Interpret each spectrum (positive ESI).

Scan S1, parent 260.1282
strong (>30%): 145.0283 [C9H5O2+] 175.0390 [C10H7O3+]
medium (5-30%): 69.0696 [C5H9+] 86.0960 [C5H12N+] 98.0597 112.0754 [C6H10NO+] 117.0332 [C8H5O+] 163.0388 [C9H7O3+ caffeoyl acylium]
weak (<5%): 55.0541 70.0648 84.0806 [C5H10N+ tetrahydropyridinium (piperidine type)] 89.0384 [C7H5+] 131.9741 147.0436 [C9H7O2+ coumaroyl acylium] 239.7733 260.1284 [C15H18NO3+ (precursor)]
-> Level 2: Ilepcimide | C15H17NO3 | [M+H]+ | O=C(C=Cc1ccc2c(c1)OCO2)N1CCCCC1. Retention 8.3 min.

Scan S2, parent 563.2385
strong (>30%): 98.0597 [C5H8NO+] 349.0705 [C20H13O6+] 379.0813 [C21H15O7+] 450.1548 [C25H24NO7+]
medium (5-30%): 364.0576 [C20H12O7+•] 420.1445 [C24H22NO6+]
weak (<5%): 112.0755 321.0754 [C19H13O5+] 362.1366 379.0231 389.1261 390.1339 [C23H20NO5+] 478.1461
-> The ion is C31H35N2O8+. This ion alone may not settle the call. Estimated probability 0.93. Retention 8.2 min.

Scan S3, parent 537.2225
strong (>30%): 152.0706 [C8H10NO2+] 191.0339 [C10H7O4+] 205.0497 [C11H9O4+] 276.1234 [C15H18NO4+]
medium (5-30%): 72.0807 [C4H10N+] 98.0600 [C5H8NO+] 262.1075 [C14H16NO4+]
weak (<5%): 110.0237 124.0756 163.0391 179.0341 190.0264 205.0858 244.0971 277.1267 313.0712 367.0811 395.0755
-> C29H33N2O8+; most likely C29H32N2O8 as [M+H]+. No structure assigned. Estimated probability 0.91. Retention 8.2 min.

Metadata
Organism: Piper
Acquired on: Orbitrap ID-X
Preparation in this study: Leaf tissue extracted with ethanol/water (75:25); LC-HRMS on Orbitrap ID-X, dd-MS2 acquisition, 1 uL injection.
Extract: ethanol/water 75:25
Material: leaf
Method: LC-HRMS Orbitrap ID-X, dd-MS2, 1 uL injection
Dataset: Piper Plants LC-HRMS Screening
Tags: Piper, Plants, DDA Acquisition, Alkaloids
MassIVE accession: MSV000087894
